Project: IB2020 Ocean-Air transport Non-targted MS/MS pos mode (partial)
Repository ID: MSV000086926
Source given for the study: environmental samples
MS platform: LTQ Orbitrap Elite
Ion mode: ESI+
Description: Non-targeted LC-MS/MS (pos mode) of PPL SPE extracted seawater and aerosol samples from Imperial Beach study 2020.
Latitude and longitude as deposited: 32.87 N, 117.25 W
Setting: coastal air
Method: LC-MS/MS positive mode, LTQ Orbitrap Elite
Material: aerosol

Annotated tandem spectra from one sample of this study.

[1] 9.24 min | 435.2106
(115.0749) 11 <C6H11O2+>; (146.9814) 16 <C2H5NaO4P+>; (203.0439) 6 <C6H13NaO4P+>; (221.0544) 10 <C6H15NaO5P+>; (321.1428) 100 <C12H27NaO6P+ loss of C6H10O2>
Result: Ion C18H37NaO8P+, likely [M+Na]+ of C18H37O8P; structure open. Likely class: Organic phosphoric acids and derivatives.
Candidates for C18H37O8P [M+Na]+, with the chance of each: 11% bis(2-butoxyethyl) 2-(4-oxobutoxy)ethyl phosphate, CCCCOCCOP(=O)(OCCOCCCC)OCCOCCCC=O | 8% CCCCOCCOP(=O)(OCCOCCCC)OCCOC(=O)CCC (in silico) | 3% CCCCOCCOP(=O)(OCCOCCCC)OCCOC(=O)C(C)C (in silico) | 78% other

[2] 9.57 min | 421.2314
(146.9815) 45 <C2H5NaO4P+>; (203.0441) 13 <C6H13NaO4P+>; (221.0546) 21 <C6H15NaO5P+>; (321.1431) 77 <C12H27NaO6P+ loss of C6H12O>; (322.1465) 11; (421.2316) 100 <precursor>
Result: Composition C18H39NaO7P+; not identified further. Likely class: Organic phosphoric acids and derivatives.

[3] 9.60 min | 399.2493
(55.0548) 4; (57.0704) 12 <C4H9+>; (83.0850) 19 <C6H11+>; (98.9836) 9 <H4O4P+>; (101.0956) 33 <C6H13O+>; (109.1006) 7; (124.9992) 6 <C2H6O4P+>; (125.0956) 5; (143.0098) 23 <C2H8O5P+>; (189.1116) 5; (199.0723) 100 <C6H16O5P+>; (243.0990) 3 <C8H20O6P+ loss of C10H20O>; (299.1608) 16 <C12H28O6P+ loss of C6H12O>; (399.2452) 12 <precursor>
Result: C18H39O7P, [M+H]+: Tri(butoxyethyl)phosphate or an isomer (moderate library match). CCCCOCCOP(=O)(OCCOCCCC)OCCOCCCC. Class: Organic phosphoric acids and derivatives.

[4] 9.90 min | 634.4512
(71.0852) 19 <C5H11+>; (85.1010) 21 <C6H13+>; (87.0438) 13 <C4H7O2+>; (89.0594) 91 <C4H9O2+>; (107.0701) 9 <C4H11O3+>; (121.0646) 15 <C8H9O+>; (131.0702) 7 <C6H11O3+>; (133.0857) 100 <C6H13O3+>; (135.0806) 5 <C9H11O+>; (147.0804) 17 <C10H11O+>; (149.0958) 9 <C10H13O+>; (163.1113) 10 <C11H15O+>; (165.0905) 23 <C10H13O2+>; (177.1118) 23 <C8H17O4+>; (191.1060) 5 <C12H15O2+>; (193.1218) 7 <C12H17O2+>; (209.1168) 11 <C12H17O3+>; (247.2052) 52 <C17H27O+>; (251.0877) 5; (291.2313) 79 <C19H31O2+>; (375.0639) 3
Result: [M+NH4]+ of Nonoxynol-9 (C33H60O10); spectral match. CCCCCCCCCc1ccc(OCCOCCOCCOCCOCCOCCOCCOCCOCCO)cc1. Compound class: Benzenoids / Phenol ethers.

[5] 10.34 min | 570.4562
(87.0436) 3; (89.0593) 85 <C4H9O2+>; (107.0699) 7 <C4H11O3+>; (133.0856) 100 <C6H13O3+>; (177.1117) 27 <C8H17O4+>; (327.2009) 4 <C14H31O8+>; (371.2263) 9 <C16H35O9+ loss of C13H29N>; (570.4547) 5 <precursor>
Result: Ion C29H64NO9+, likely [M+NH4]+ of C29H60O9; structure open. Likely class: Organooxygen compounds.
Candidates for C29H60O9 [M+NH4]+, with the chance of each: 26% CCCCCCCCCCCC(C)OCCOCCOCCOCCOCCOCCOCCOCCO | 14% CCCCCCCCCCCCCOCCOCCOCCOCCOCCOCCOCCOCCO | 4% CCCCCCCCCCC(CC)OCCOCCOCCOCCOCCOCCOCCOCCO (in silico) | 3% CCCCCCC(CCCCCC)OCCOCCOCCOCCOCCOCCOCCOCCO (in silico) | 53% other

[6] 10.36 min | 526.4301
(89.0594) 73; (107.0700) 7 <C4H11O3+>; (133.0857) 100; (151.0962) 3; (177.1119) 25; (239.1486) 5 <C10H23O6+>; (283.1747) 6 <C12H27O7+>; (327.2007) 18 <C14H31O8+ loss of C13H29N>
Result: Ion C27H60NO8+, likely [M+NH4]+ of C27H56O8; structure open. Likely class: Organooxygen compounds.
Candidates for C27H56O8 [M+NH4]+, with the chance of each: 19% CCCCCCCCCCCCCOCCOCCOCCOCCOCCOCCOCCO | 10% CCCCCCCCCCCC(C)OCCOCCOCCOCCOCCOCCOCCO (in silico) | 71% other

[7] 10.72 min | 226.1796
(81.0696) 15 <C6H9+ loss of C7H15NO2>; (83.0853) 5 <C6H11+ loss of C7H13NO2>; (93.0696) 6 <C7H9+ loss of C6H15NO2>; (95.0852) 17 <C7H11+ loss of C6H13NO2>; (97.0644) 3 <C6H9O+ loss of C7H15NO>; (97.1010) 4 <C7H13+ loss of C6H11NO2>; (107.0852) 13 <C8H11+ loss of C5H13NO2>; (109.1007) 3 <C8H13+ loss of C5H11NO2>; (111.0801) 4 <C7H11O+ loss of C6H13NO>; (121.1007) 8 <C9H13+ loss of C4H11NO2>; (131.0853) 8 <C10H11+ loss of C3H13NO2>; (147.1165) 5 <C11H15+ loss of C2H9NO2>; (149.1326) 8 <C11H17+ loss of C2H7NO2>; (163.1479) 24 <C12H19+ loss of CH5NO2>; (173.1322) 38 <C13H17+ loss of 2 H2O + NH3>; (180.1743) 17 <C12H22N+ loss of CH2O2>; (181.1582) 7 <C12H21O+ loss of CH3NO>; (191.1428) 15 <C13H19O+ loss of H2O + NH3>; (198.1850) 7; (208.1693) 12 <C13H22NO+ loss of H2O>; (209.1532) 20 <C13H21O2+ loss of NH3>; (226.1796) 100 <precursor>
Result: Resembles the [M+H-H2O]+ spectrum of Brassylic acid (O=C(O)CCCCCCCCCCCC(=O)O, m/z 227.1642); the precursor differs by +HN -O. Ion formula C13H24NO2+. The scaffold is a hypothesis.

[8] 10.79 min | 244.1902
(67.0544) 4; (81.0694) 19 <C6H9+ loss of C7H17NO3>; (83.0851) 24 <C6H11+ loss of C7H15NO3>; (93.0697) 4 <C7H9+ loss of C6H17NO3>; (95.0848) 9 <C7H11+ loss of C6H15NO3>; (97.0647) 4 <C6H9O+ loss of C7H17NO2>; (97.1006) 29 <C7H13+ loss of C6H13NO3>; (99.0801) 4; (107.0850) 14 <C8H11+ loss of C5H15NO3>; (109.1008) 6 <C8H13+ loss of C5H13NO3>; (111.0803) 8 <C7H11O+ loss of C6H15NO2>; (111.1164) 6 <C8H15+ loss of C5H11NO3>; (121.1007) 16 <C9H13+ loss of C4H13NO3>; (123.1163) 4; (125.0958) 5 <C8H13O+ loss of C5H13NO2>; (135.1169) 4; (139.1114) 4 <C9H15O+ loss of C4H11NO2>; (163.1476) 100 <C12H19+ loss of CH7NO3>; (181.1582) 83 <C12H21O+ loss of CH5NO2>; (198.1846) 10 <C12H24NO+ loss of CH2O2>; (209.1527) 7 <C13H21O2+ loss of H2O + NH3>; (227.1639) 4 <C13H23O3+ loss of NH3>
Result: Composition C13H26NO3+; not identified further.

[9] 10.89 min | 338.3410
(69.0695) 12; (81.0694) 12 <C6H9+>; (83.0852) 16 <C6H11+>; (95.0851) 16 <C7H11+>; (97.1009) 30 <C7H13+>; (100.0750) 10 <C5H10NO+>; (109.1012) 12 <C8H13+>; (111.0800) 10 <C7H11O+>; (111.1162) 18 <C8H15+>; (114.0908) 18 <C6H12NO+>; (121.1006) 13 <C9H13+>; (123.1160) 11 <C9H15+>; (125.0948) 9 <C8H13O+>; (128.1065) 16 <C7H14NO+>; (135.1164) 21 <C10H15+>; (142.1228) 12 <C8H16NO+ loss of C14H28>; (149.1323) 17 <C11H17+ loss of C11H27NO>; (156.1373) 9 <C9H18NO+ loss of C13H26>; (163.1477) 10 <C12H19+ loss of C10H25NO>; (303.3039) 46 <C22H39+ loss of H2O + NH3>; (321.3146) 41 <C22H41O+ loss of NH3>; (338.3405) 100 <precursor>
Result: Lipid FA 22:1 amide (C22H43NO, [M+H]+), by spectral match. (fatty acid amide)

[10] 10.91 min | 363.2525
(57.0702) 28 <C4H9+>; (71.0853) 6 <C5H11+>; (81.0693) 8 <C6H9+>; (83.0851) 6 <C6H11+>; (85.1008) 7 <C6H13+>; (89.0591) 26; (95.0847) 7 <C7H11+>; (97.1007) 6 <C7H13+>; (99.1159) 4 <C7H15+>; (109.1004) 13 <C8H13+>; (123.1158) 7 <C9H15+>; (133.0850) 15; (133.1003) 6 <C10H13+>; (134.9522) 4; (136.1795) 4; (137.1312) 5 <C10H17+>; (149.0230) 100 <C8H5O3+>; (149.9908) 4; (163.0577) 6; (191.1775) 6; (195.1213) 11; (345.3119) 7
Result: Ion C22H35O4+, likely [M+H]+ of C22H34O4; structure open.
Candidates for C22H34O4 [M+H]+, with the chance of each: 17% Diheptyl phthalate, CCCCCCCOC(=O)c1ccccc1C(=O)OCCCCCCC | 7% Annoglabasin B, CC(=O)OCC1(C)CCCC2(C)C1CCC13CC(CCC12)C(C(=O)O)C3 | 5% CC(=O)OC1CCC2C(CCC3C2CCC2(C)C(OC(C)=O)CCC32)C1 | 4% Diisoheptyl phthalate, CC(C)CCCCOC(=O)c1ccccc1C(=O)OCCCCC(C)C | 4% CC1CCC2C3CCC4CC(OC(=O)C(=O)O)CCC4(C)C3CCC12C | 63% other

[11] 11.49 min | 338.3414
(69.0696) 15; (81.0696) 16 <C6H9+>; (83.0852) 29 <C6H11+>; (95.0852) 21 <C7H11+>; (97.1009) 39 <C7H13+>; (100.0754) 15 <C5H10NO+>; (109.1009) 19 <C8H13+>; (111.0802) 11 <C7H11O+>; (111.1166) 26 <C8H15+>; (114.0911) 24 <C6H12NO+>; (121.1010) 15 <C9H13+>; (123.1166) 13 <C9H15+>; (125.0959) 12 <C8H13O+>; (128.1068) 19 <C7H14NO+>; (135.1167) 24 <C10H15+>; (142.1225) 14 <C8H16NO+ loss of C14H28>; (149.1323) 22 <C11H17+ loss of C11H27NO>; (163.1480) 15 <C12H19+ loss of C10H25NO>; (303.3043) 49 <C22H39+ loss of H2O + NH3>; (304.3077) 11; (321.3147) 45 <C22H41O+ loss of NH3>; (338.3413) 100 <precursor>
Result: Lipid FA 22:1 amide (C22H43NO, [M+H]+), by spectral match. Belongs to fatty acid amide.

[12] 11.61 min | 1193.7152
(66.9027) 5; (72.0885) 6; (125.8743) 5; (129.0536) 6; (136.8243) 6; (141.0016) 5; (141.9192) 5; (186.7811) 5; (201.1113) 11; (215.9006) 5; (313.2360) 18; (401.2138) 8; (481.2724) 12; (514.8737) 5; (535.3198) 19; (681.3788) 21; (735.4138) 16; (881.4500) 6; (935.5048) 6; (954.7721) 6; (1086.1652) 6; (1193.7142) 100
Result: Unknown.

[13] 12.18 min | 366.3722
(71.0858) 14 <C5H11+>; (81.0701) 15 <C6H9+>; (83.0849) 17 <C6H11+>; (95.0850) 22 <C7H11+>; (97.1006) 32 <C7H13+>; (100.0756) 13 <C5H10NO+>; (109.1006) 20 <C8H13+>; (111.0802) 12 <C7H11O+>; (111.1163) 21 <C8H15+>; (114.0911) 16 <C6H12NO+>; (121.1009) 12 <C9H13+>; (123.1168) 15 <C9H15+>; (125.0961) 11 <C8H13O+>; (128.1069) 12 <C7H14NO+>; (135.1161) 25 <C10H15+>; (142.1223) 12 <C8H16NO+>; (149.1318) 20 <C11H17+>; (163.1481) 16 <C12H19+>; (177.1637) 12 <C13H21+ loss of C11H27NO>; (331.3344) 48 <C24H43+ loss of H2O + NH3>; (349.3451) 50 <C24H45O+ loss of NH3>; (366.3712) 100 <precursor>
Result: Ion C24H48NO+, likely [M+H]+ of C24H47NO; structure open. Likely class: Fatty Acyls.
